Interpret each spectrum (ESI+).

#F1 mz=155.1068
"55.055","120" <C4H7+ loss of C5H8O2>
"57.034","35"
"59.050","55" <C3H7O+ loss of C6H8O>
"67.055","999" <C5H7+ loss of C4H8O2>
"68.058","66"
"71.049","39"
"72.938","41"
"81.070","156" <C6H9+ loss of C3H6O2>
"83.086","73" <C6H11+ loss of C3H4O2>
"91.054","50" <C7H7+ loss of C2H8O2>
"93.070","33"
"95.086","57" <C7H11+ loss of C2H4O2>
"109.101","367" <C8H13+ loss of CH2O2>
"110.071","230"
"110.105","40"
"111.081","41" <C7H11O+ loss of C2H4O>
"113.964","84"
"131.974","61"
Assignment: Composition C9H15O2+; not identified further. May be an in-source fragment. tR 156 s.

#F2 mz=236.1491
"67.055","57" <C5H7+ loss of C5H15NO5>
"109.101","208" <C8H13+ loss of C2H9NO5>
"119.086","36"
"124.076","31"
"137.096","30"
"155.107","311" <C9H15O2+ loss of CH7NO3>
"156.110","38"
"173.117","999" <C9H17O3+ loss of CH5NO2>
"174.121","134"
"196.093","50"
"201.112","85" <C10H17O4+ loss of H2O + NH3>
"218.155","31"
Assignment: Likely formula C10H18O5 ([M+NH4]+, ion C10H22NO5+). tR 157 s.
Possible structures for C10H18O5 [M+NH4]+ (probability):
2-Hydroxydecanedioic acid, O=C(O)CCCCCCCC(O)C(=O)O (0.24)
none of these (0.76)

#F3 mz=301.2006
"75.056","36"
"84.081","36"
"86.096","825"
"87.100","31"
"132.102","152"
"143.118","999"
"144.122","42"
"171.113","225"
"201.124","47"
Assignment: Not annotated. tR 147 s.

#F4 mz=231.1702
"55.055","52" <C4H7+ loss of C7H16N2O3>
"72.081","999" <C4H10N+ loss of C7H13NO3>
"73.084","53"
"86.097","589" <C5H12N+ loss of C6H11NO3>
"87.100","41"
"107.049","54" <C7H7O+ loss of C4H16N2O2>
"132.102","79" <C6H14NO2+ loss of C5H9NO>
"138.055","36"
"190.123","64"
"196.134","33"
"200.115","32"
"214.144","60" <C11H20NO3+ loss of NH3>
"231.170","56" <C11H23N2O3+ (precursor)>
Assignment: Composition C11H23N2O3+; not identified further. Likely class: Carboxylic acids and derivatives. tR 136 s.

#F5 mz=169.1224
"67.055","74" <C5H7+ loss of C5H10O2>
"69.070","70" <C5H9+ loss of C5H8O2>
"72.045","62"
"79.054","50" <C6H7+ loss of C4H10O2>
"81.070","297" <C6H9+ loss of C4H8O2>
"89.071","111"
"93.070","57" <C7H9+ loss of C3H8O2>
"95.086","141" <C7H11+ loss of C3H6O2>
"107.086","74" <C8H11+ loss of C2H6O2>
"109.065","114" <C7H9O+ loss of C3H8O>
"109.101","120" <C8H13+ loss of C2H4O2>
"111.080","132" <C7H11O+ loss of C3H6O>
"123.081","103" <C8H11O+ loss of C2H6O>
"123.117","999" <C9H15+ loss of CH2O2>
"124.120","137"
"125.096","88" <C8H13O+ loss of C2H4O>
"151.112","47" <C10H15O+ loss of H2O>
"169.122","70" <C10H17O2+ (precursor)>
Assignment: Likely formula C10H16O2 ([M+H]+, ion C10H17O2+). tR 130 s.
Possible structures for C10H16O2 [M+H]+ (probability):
Geranic acid, CC(C)=CCCC(C)=CC(=O)O (0.11)
Chrysanthemic acid, CC(C)=CC1C(C(=O)O)C1(C)C (0.07)
CC1COC(=O)C2C(C)CCC12 (0.06)
none of these (0.76)

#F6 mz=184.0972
"57.034","36"
"84.960","35"
"86.097","31"
"93.070","66" <C7H9+ loss of C2H5NO3>
"95.086","39"
"96.081","34"
"110.060","147" <C6H8NO+ loss of C3H6O2>
"121.101","58"
"122.097","49" <C8H12N+ loss of CH2O3>
"124.076","999" <C7H10NO+ loss of C2H4O2>
"125.079","91"
"138.092","255" <C8H12NO+ loss of CH2O2>
"139.112","53"
"166.086","297" <C9H12NO2+ loss of H2O>
"167.090","31"
"167.107","110"
"184.097","696" <C9H14NO3+ (precursor)>
Assignment: Likely formula C9H13NO3 ([M+H]+, ion C9H14NO3+). tR 131 s.
Possible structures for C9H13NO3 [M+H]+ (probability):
CC1(C)OC(=O)C2C(=O)NCCC21 (0.07)
O=C(O)CC12CCCN1C(=O)CC2 (in silico) (0.04)
none of these (0.89)

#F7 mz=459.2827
"70.065","102" <C4H8N+>
"72.081","293" <C4H10N+>
"84.044","42" <C4H6NO+>
"86.096","999" <C5H12N+>
"87.100","54"
"89.060","96" <C4H9O2+>
"102.055","48" <C4H8NO2+>
"118.086","56" <C5H12NO2+>
"133.086","54" <C6H13O3+>
"136.076","60" <C8H10NO+>
"183.113","136" <C9H15N2O2+>
"185.165","56" <C10H21N2O+>
"201.124","319" <C9H17N2O3+>
"211.108","58" <C10H15N2O3+>
"229.118","240" <C10H17N2O4+>
"231.170","261" <C11H23N2O3+>
"232.174","46"
"243.134","43" <C11H19N2O4+>
Assignment: Likely formula C21H38N4O7 ([M+H]+, ion C21H39N4O7+). Likely class: Polypeptides. tR 140 s.
Possible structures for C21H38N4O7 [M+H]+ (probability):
CC(C)CC(NC(=O)C(NC(=O)C(N)CCC(=O)O)C(C)C)C(=O)NC(C(=O)O)C(C)C (in silico) (0.16)
none of these (0.84)

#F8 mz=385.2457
"70.065","999" <C4H8N+>
"72.081","381" <C4H10N+>
"84.045","125" <C4H6NO+>
"84.081","119" <C5H10N+>
"86.097","746" <C5H12N+>
"110.071","112" <C5H8N3+>
"116.071","301" <C5H10NO2+>
"120.081","328" <C8H10N+>
"124.076","81" <C7H10NO+>
"129.102","213" <C6H13N2O+>
"136.076","121" <C8H10NO+>
"143.118","104" <C7H15N2O+>
"155.084","85"
"164.071","82" <C9H10NO2+>
"177.102","170" <C10H13N2O+>
"182.081","130" <C9H12NO3+>
"215.139","352" <C10H19N2O3+ loss of C8H14N2O2>
"229.155","436" <C11H21N2O3+ loss of C7H12N2O2>
Assignment: Likely formula C18H32N4O5 ([M+H]+, ion C18H33N4O5+). Likely class: Polypeptides. tR 135 s.

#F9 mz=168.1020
"55.055","151" <C4H7+ loss of C5H7NO2>
"72.045","60" <C3H6NO+ loss of C6H8O>
"81.070","86" <C6H9+ loss of C3H5NO2>
"82.065","575" <C5H8N+ loss of C4H6O2>
"84.960","112"
"87.044","97" <C4H7O2+ loss of C5H7N>
"95.087","60" <C7H11+ loss of C2H3NO2>
"98.060","66" <C5H8NO+ loss of C4H6O>
"108.044","111" <C6H6NO+ loss of C3H8O>
"108.081","161" <C7H10N+ loss of C2H4O2>
"109.065","86" <C7H9O+ loss of C2H5NO>
"113.047","204"
"122.097","118" <C8H12N+ loss of CH2O2>
"124.076","64" <C7H10NO+ loss of C2H4O>
"126.055","587" <C6H8NO2+ loss of C3H6>
"126.092","474" <C7H12NO+ loss of C2H2O>
"150.092","220" <C9H12NO+ loss of H2O>
"168.102","999" <C9H14NO2+ (precursor)>
Assignment: Composition C9H14NO2+; not identified further. tR 141 s.

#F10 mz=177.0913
"58.066","311"
"76.022","232"
"91.054","313" <C7H7+ loss of C4H6O2>
"93.070","182" <C7H9+ loss of C4H4O2>
"105.070","132" <C8H9+ loss of C3H4O2>
"107.087","104"
"117.070","370" <C9H9+ loss of C2H4O2>
"119.049","916" <C8H7O+ loss of C3H6O>
"122.027","204"
"128.951","136"
"131.086","427" <C10H11+ loss of CH2O2>
"133.065","120" <C9H9O+ loss of C2H4O>
"137.061","105" <C8H9O2+ loss of C3H4>
"148.076","169"
"149.096","999" <C10H13O+ loss of CO>
"150.101","111"
"159.081","262" <C11H11O+ loss of H2O>
"177.091","899" <C11H13O2+ (precursor)>
Assignment: Composition C11H13O2+; not identified further. tR 138 s.

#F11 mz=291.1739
"70.065","72" <C4H8N+>
"72.081","49"
"84.081","354" <C5H10N+>
"86.096","124" <C5H12N+>
"110.071","34"
"132.084","999" <C6H14NS+ loss of C7H13NO3>
"133.088","73"
"134.080","38"
"291.173","145" <C13H27N2O3S+ (precursor)>
Assignment: Level 3: related to the [M+H]+ ion of Met-Leu, CSCCC(N)C(=O)NC(CC(C)C)C(=O)O, with +C2H4 (+28.0313 Da). That gives C13H26N2O3S ([M+H]+). The link is tentative. tR 118 s.

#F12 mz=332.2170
"70.065","316" <C4H8N+>
"72.081","843" <C4H10N+>
"74.060","252" <C3H8NO+>
"84.081","227" <C5H10N+>
"86.097","999" <C5H12N+>
"87.101","179"
"116.071","173" <C5H10NO2+>
"120.081","132" <C8H10N+>
"127.087","138" <C6H11N2O+>
"128.107","229" <C7H14NO+>
"132.102","142" <C6H14NO2+>
"173.129","524" <C8H17N2O2+ loss of C7H13NO3>
"185.165","193" <C10H21N2O+ loss of C5H9NO4>
"186.169","196"
"187.145","172" <C9H19N2O2+ loss of C6H11NO3>
"201.124","434" <C9H17N2O3+ loss of C6H13NO2>
"214.163","119"
"233.150","266" <C10H21N2O4+ loss of C5H9NO>
Assignment: Likely formula C15H29N3O5 ([M+H]+, ion C15H30N3O5+). Likely class: Polypeptides. tR 126 s.
Possible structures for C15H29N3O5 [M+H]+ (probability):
Val-Thr-Leu, CC(C)CC(NC(=O)C(NC(=O)C(N)C(C)C)C(C)O)C(=O)O (0.12)
Val-Thr-Ile, CCC(C)C(NC(=O)C(NC(=O)C(N)C(C)C)C(C)O)C(=O)O (0.05)
none of these (0.83)

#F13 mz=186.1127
"55.055","51" <C4H7+ loss of C5H9NO3>
"72.081","64" <C4H10N+ loss of C5H6O3>
"83.086","104"
"126.092","999" <C7H12NO+ loss of C2H4O2>
"127.095","93"
"140.107","87" <C8H14NO+ loss of CH2O2>
"186.113","362" <C9H16NO3+ (precursor)>
Assignment: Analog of Levetiracetam acid (CCC(C(=O)O)N1CCCC1=O); mass difference +14.0157, +CH2. That gives C9H15NO3 ([M+H]+). The link is tentative. tR 142 s.

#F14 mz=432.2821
"70.065","171"
"72.081","124"
"86.097","470"
"88.039","53"
"89.060","999" <C4H9O2+>
"110.071","61"
"116.071","62"
"120.081","50"
"133.086","645" <C6H13O3+>
"134.090","57"
"136.076","50"
"141.102","92"
"159.091","81"
"173.129","57"
"177.112","183" <C8H17O4+>
"201.124","57"
"272.175","63"
"415.254","125" <C18H39O10+ loss of NH3>
Assignment: Composition C18H42NO10+; not identified further. tR 134 s.

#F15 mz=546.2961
"70.065","999" <C4H8N+>
"72.081","241" <C4H10N+>
"84.045","81" <C4H6NO+>
"86.096","723" <C5H12N+>
"116.071","128" <C5H10NO2+>
"120.081","292" <C8H10N+>
"136.076","140" <C8H10NO+>
"157.097","139" <C7H13N2O2+>
"159.094","75"
"185.092","173" <C8H13N2O3+>
"187.108","96" <C8H15N2O3+>
"201.124","120" <C9H17N2O3+>
"215.139","629" <C10H19N2O3+>
"216.142","76"
"217.134","198" <C13H17N2O+>
"245.128","131" <C14H17N2O2+>
"332.161","74" <C17H22N3O4+>
"546.294","122" <C27H40N5O7+ (precursor)>
Assignment: Likely formula C27H39N5O7 ([M+H]+, ion C27H40N5O7+). Likely class: Polypeptides. tR 153 s.
Possible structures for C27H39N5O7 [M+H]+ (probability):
CC(C)C(NC(=O)C1CCCN1C(=O)C(CO)NC(=O)C1CCCN1C(=O)C(N)Cc1ccccc1)C(=O)O (in silico) (0.22)
none of these (0.78)

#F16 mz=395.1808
"70.065","574" <C4H8N+>
"72.081","609" <C4H10N+>
"84.045","112" <C4H6NO+>
"84.081","123" <C5H10N+>
"86.097","999" <C5H12N+>
"110.071","125"
"116.071","420" <C5H10NO2+>
"120.081","377" <C8H10N+>
"136.076","184" <C8H10NO+>
"185.165","437" <C10H21N2O+>
"198.092","302" <C13H12NO+ loss of C6H15NO6>
"213.160","166" <C11H21N2O2+ loss of C8H6O5>
"234.112","447" <C13H16NO3+ loss of C6H11NO4>
"237.123","161" <C12H17N2O3+ loss of C7H10O4>
"341.150","456" <C19H21N2O4+ loss of 3 H2O>
"342.153","132"
"359.160","390" <C19H23N2O5+ loss of 2 H2O>
"360.163","128"
Assignment: Likely formula C19H26N2O7 ([M+H]+, ion C19H27N2O7+). Likely class: Carboxylic acids and derivatives. tR 130 s.

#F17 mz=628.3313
"70.065","999" <C4H8N+>
"72.081","144" <C4H10N+>
"86.096","106" <C5H12N+>
"102.055","64" <C4H8NO2+>
"127.087","150" <C6H11N2O+>
"132.102","75" <C6H14NO2+>
"141.102","62" <C7H13N2O+>
"155.082","545" <C7H11N2O2+>
"186.124","253" <C8H16N3O2+>
"187.072","134"
"197.129","133" <C10H17N2O2+>
"243.134","226" <C11H19N2O4+>
"256.129","85" <C11H18N3O4+>
"284.123","477" <C12H18N3O5+>
"285.126","75"
"302.134","92"
"415.219","876" <C18H31N4O7+>
"416.222","195"
Assignment: Likely formula C27H45N7O10 ([M+H]+, ion C27H46N7O10+). Likely class: Carboxylic acids and derivatives. tR 132 s.

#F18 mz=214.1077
"82.065","75" <C5H8N+ loss of C5H8O4>
"109.101","36"
"126.055","76" <C6H8NO2+ loss of C4H8O2>
"126.092","60" <C7H12NO+ loss of C3H4O3>
"137.096","38"
"150.091","32"
"154.123","186"
"168.102","999" <C9H14NO2+ loss of CH2O2>
"169.105","126"
"172.133","74"
Assignment: Likely formula C10H15NO4 ([M+H]+, ion C10H16NO4+). tR 141 s.
Possible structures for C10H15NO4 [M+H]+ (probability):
kainic acid, C=C(C)C1CNC(C(=O)O)C1CC(=O)O (0.07)
2-(2,5-dihydroxypyrrol-1-yl)-4-methylpentanoic acid, CC(C)CC(C(=O)O)n1c(O)ccc1O (0.07)
CC1(C)OC(=O)CC2C(C(=O)O)NCC21 (0.05)
4-methyl-2-(prop-2-ynoxycarbonylamino)pentanoic acid, C#CCOC(=O)NC(CC(C)C)C(=O)O (0.03)
none of these (0.78)

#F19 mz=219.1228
"67.055","228" <C5H7+ loss of C5H12O5>
"81.070","33"
"91.054","31"
"95.086","38"
"109.101","666" <C8H13+ loss of C2H6O5>
"110.105","76"
"119.086","85" <C9H11+ loss of CH8O5>
"137.096","65" <C9H13O+ loss of CH6O4>
"147.044","40"
"147.117","33"
"155.107","314" <C9H15O2+ loss of CH2O2 + H2O>
"173.117","999" <C9H17O3+ loss of CH2O2>
"174.121","120"
Assignment: Likely formula C10H18O5 ([M+H]+, ion C10H19O5+). tR 157 s.
Possible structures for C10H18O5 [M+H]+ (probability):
2-Hydroxydecanedioic acid, O=C(O)CCCCCCCC(O)C(=O)O (0.44)
none of these (0.56)

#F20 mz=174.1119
"57.070","394" <C4H9+ loss of C4H7NO3>
"60.056","66"
"69.070","89" <C5H9+ loss of C3H7NO3>
"70.065","210" <C4H8N+ loss of C4H8O3>
"72.081","94" <C4H10N+ loss of C4H6O3>
"81.071","80" <C6H9+ loss of C2H7NO3>
"84.082","71" <C5H10N+ loss of C3H6O3>
"85.065","349" <C5H9O+ loss of C3H7NO2>
"86.096","308" <C5H12N+ loss of C3H4O3>
"90.055","999" <C3H8NO2+ loss of C5H8O>
"95.086","72" <C7H11+ loss of CH5NO3>
"99.081","174" <C6H11O+ loss of C2H5NO2>
"116.072","72"
"125.003","126"
"128.107","162" <C7H14NO+ loss of CH2O2>
"150.016","70"
"156.102","549" <C8H14NO2+ loss of H2O>
"159.078","81"
Assignment: Likely formula C8H15NO3 ([M+H]+, ion C8H16NO3+). Likely class: Carboxylic acids and derivatives. tR 120 s.

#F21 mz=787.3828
"70.065","521" <C4H8N+>
"72.081","123" <C4H10N+>
"86.096","143" <C5H12N+>
"102.055","95" <C4H8NO2+>
"133.061","85" <C4H9N2O3+>
"189.087","295"
"197.129","99" <C10H17N2O2+>
"213.087","127"
"215.139","83" <C10H19N2O3+>
"217.082","579"
"230.113","999"
"231.117","105"
"243.134","74" <C11H19N2O4+>
"329.182","77"
"346.124","388"
"347.128","60"
"459.209","156"
"558.276","68"
Assignment: Likely formula C33H54N8O14 ([M+H]+, ion C33H55N8O14+). Likely class: Carboxylic acids and derivatives. tR 122 s.
Possible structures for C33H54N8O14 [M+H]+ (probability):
CCC(C)C(NC(=O)C(CCC(=O)O)NC(=O)C(CCC(=O)O)NC(=O)C(N)CO)C(=O)NC(C(=O)N1CCCC1C(=O)NC(CC(N)=O)C(=O)O)C(C)C (in silico) (0.11)
none of these (0.89)

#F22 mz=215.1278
"67.055","122" <C5H7+ loss of C6H12O4>
"71.013","81" <C3H3O2+ loss of C8H16O2>
"81.070","101" <C6H9+ loss of C5H10O4>
"91.054","220" <C7H7+ loss of C4H12O4>
"93.070","74" <C7H9+ loss of C4H10O4>
"105.071","98"
"107.086","165" <C8H11+ loss of C3H8O4>
"109.101","282" <C8H13+ loss of C3H6O4>
"133.101","999" <C10H13+ loss of CH6O4>
"134.105","159"
"151.112","576" <C10H15O+ loss of CH2O2 + H2O>
"152.115","82"
"161.096","208" <C11H13O+ loss of 3 H2O>
"172.110","91"
"179.107","135" <C11H15O2+ loss of 2 H2O>
"197.120","115"
"202.123","171"
"215.128","897" <C11H19O4+ (precursor)>
Assignment: Composition C11H19O4+; not identified further. tR 156 s.

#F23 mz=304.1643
"70.065","204" <C4H8N+>
"72.081","870" <C4H10N+>
"84.081","122" <C5H10N+>
"86.097","301" <C5H12N+>
"110.071","134" <C5H8N3+ loss of C11H14O3>
"116.071","167" <C5H10NO2+ loss of C11H12N2O>
"130.065","191" <C9H8N+ loss of C7H14N2O3>
"132.081","298" <C9H10N+ loss of C7H12N2O3>
"135.081","131" <C9H11O+ loss of C7H11N3O2>
"144.081","371" <C10H10N+ loss of C6H12N2O3>
"159.092","999" <C10H11N2+ loss of C6H11NO3>
"163.075","300" <C10H11O2+ loss of C6H11N3O>
"170.060","228" <C11H8NO+ loss of C5H14N2O2>
"188.071","548" <C11H10NO2+ loss of C5H12N2O>
"205.098","373" <C11H13N2O2+ loss of C5H9NO>
"269.191","136"
"287.138","568" <C16H19N2O3+ loss of NH3>
"288.142","149"
Assignment: [M+H]+ of C16H21N3O3. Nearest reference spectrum Val-trp, c12ccccc1[nH]cc2CC(NC(=O)C(N)C(C)C)C(=O)O; the fit is partial, so an isomer is as likely. tR 124 s.

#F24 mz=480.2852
"70.065","999" <C4H8N+>
"72.081","182" <C4H10N+>
"86.097","417" <C5H12N+>
"116.071","158" <C5H10NO2+>
"120.081","140" <C8H10N+>
"127.087","147" <C6H11N2O+>
"136.076","127" <C8H10NO+>
"155.082","921" <C7H11N2O2+>
"183.149","910" <C10H19N2O+>
"184.153","95"
"211.144","158" <C11H19N2O2+>
"240.171","137" <C12H22N3O2+>
"252.134","239" <C12H18N3O3+>
"337.223","604" <C17H29N4O3+ loss of C6H9NO3>
"338.226","135"
"365.219","416" <C18H29N4O4+ loss of C5H9NO2>
"366.222","108"
"480.283","131" <C23H38N5O6+ (precursor)>
Assignment: Likely formula C23H37N5O6 ([M+H]+, ion C23H38N5O6+). Likely class: Polypeptides. tR 137 s.
Possible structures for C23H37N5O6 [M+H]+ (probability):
CCC(C)C(NC(=O)C1CCCN1C(=O)CNC(=O)C1CCCN1)C(=O)N1CCCC1C(=O)O (0.45)
CC(C)CC(NC(=O)C1CCCN1C(=O)CNC(=O)C1CCCN1)C(=O)N1CCCC1C(=O)O (in silico) (0.05)
none of these (0.50)

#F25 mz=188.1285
"69.070","62" <C5H9+ loss of C4H9NO3>
"83.086","37"
"84.081","63" <C5H10N+ loss of C4H8O3>
"86.096","96" <C5H12N+ loss of C4H6O3>
"95.087","77" <C7H11+ loss of C2H7NO3>
"96.044","45" <C5H6NO+ loss of C4H12O2>
"96.082","43" <C6H10N+ loss of C3H8O3>
"110.060","70" <C6H8NO+ loss of C3H10O2>
"110.097","427" <C7H12N+ loss of C2H6O3>
"111.100","43"
"138.092","999" <C8H12NO+ loss of CH6O2>
"139.095","121"
"140.107","137" <C8H14NO+ loss of CH4O2>
"146.060","53"
"156.102","418" <C8H14NO2+ loss of CH4O>
"157.106","53"
"170.118","534" <C9H16NO2+ loss of H2O>
"171.121","69"
Assignment: Likely formula C9H17NO3 ([M+H]+, ion C9H18NO3+). tR 121 s.

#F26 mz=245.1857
"55.055","31"
"69.070","38"
"70.065","31"
"72.081","536" <C4H10N+ loss of C8H15NO3>
"86.096","999" <C5H12N+ loss of C7H13NO3>
"87.100","59"
"132.102","113" <C6H14NO2+ loss of C6H11NO>
"146.118","325" <C7H16NO2+ loss of C5H9NO>
"147.122","38"
"152.071","305"
"224.040","46"
"245.186","74" <C12H25N2O3+ (precursor)>
Assignment: Likely formula C12H24N2O3 ([M+H]+, ion C12H25N2O3+). tR 144 s.

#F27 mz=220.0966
"81.071","86" <C6H9+ loss of C6H5NO3>
"84.081","107" <C5H10N+ loss of C7H4O3>
"86.096","113"
"105.070","309" <C8H9+ loss of C4H5NO3>
"107.049","136" <C7H7O+ loss of C5H7NO2>
"109.101","104"
"119.085","144" <C9H11+ loss of C3H3NO3>
"120.081","243" <C8H10N+ loss of C4H4O3>
"130.065","231" <C9H8N+ loss of C3H6O3>
"133.103","97"
"146.096","113" <C10H12N+ loss of C2H2O3>
"161.133","175"
"162.037","101"
"174.091","651" <C11H12NO+ loss of CH2O2>
"175.148","153"
"192.102","781" <C11H14NO2+ loss of CO>
"193.106","117"
"220.097","999" <C12H14NO3+ (precursor)>
Assignment: Composition C12H14NO3+; not identified further. tR 153 s.

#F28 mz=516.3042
"70.065","302" <C4H8N+>
"72.081","824" <C4H10N+>
"86.097","999" <C5H12N+>
"116.071","82" <C5H10NO2+>
"118.086","88" <C5H12NO2+>
"120.081","84" <C8H10N+>
"136.076","90" <C8H10NO+>
"143.118","99" <C7H15N2O+>
"157.133","82" <C8H17N2O+>
"159.077","142" <C6H11N2O3+>
"185.129","94" <C9H17N2O2+>
"185.165","273" <C10H21N2O+>
"187.072","163" <C7H11N2O4+>
"201.124","164" <C9H17N2O3+>
"213.160","169" <C11H21N2O2+>
"217.082","148" <C8H13N2O5+>
"229.118","148" <C10H17N2O4+>
"328.187","168" <C15H26N3O5+ loss of C8H16N2O3>
Assignment: Likely formula C23H41N5O8 ([M+H]+, ion C23H42N5O8+). tR 133 s.

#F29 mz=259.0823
"70.065","6"
"72.081","6"
"84.081","7"
"86.097","12"
"130.065","7" <C9H8N+ loss of C3H3N3O3>
"170.071","35" <C10H8N3+ loss of C2H3NO3>
"188.082","114" <C10H10N3O+ loss of C2HNO2>
"189.085","15"
"190.098","7"
"202.017","15"
"214.062","15" <C11H8N3O2+ loss of CH3NO>
"216.077","21" <C11H10N3O2+ loss of HNCO>
"231.087","7" <C11H11N4O2+ loss of CO>
"232.072","133" <C11H10N3O3+ loss of HCN>
"233.075","19"
"234.088","14"
"241.072","7" <C12H9N4O2+ loss of H2O>
"259.082","999" <C12H11N4O3+ (precursor)>
Assignment: Likely formula C12H10N4O3 ([M+H]+, ion C12H11N4O3+). Likely class: Pteridines and derivatives. tR 124 s.
Possible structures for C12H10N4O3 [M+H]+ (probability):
8-methoxy-7-methyl-1H-benzo[g]pteridine-2,4-dione, COc1cc2nc3[nH]c(=O)[nH]c(=O)c3nc2cc1C (0.09)
11-hydroxylumichrome, Cc1cc2nc3[nH]c(=O)[nH]c(=O)c3nc2cc1CO (0.07)
none of these (0.84)

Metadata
Organism or sample type: Mus musculus
Mass spectrometer: Q-Exactive
Preparation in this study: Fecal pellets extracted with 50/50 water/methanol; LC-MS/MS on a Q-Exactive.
Sample: time: collection 2; dose: 4 weeks; latitude and longitude as deposited: 32.84 N, 117.26 W; treatment: intermittent hypoxia (IHH); medium: high-fat diet; genotype: LDLR knockout; extract: 50/50 water/methanol; cage: 9; material: feces; setting: In chamber
Title: Mouse Fecal Metabolites
MassIVE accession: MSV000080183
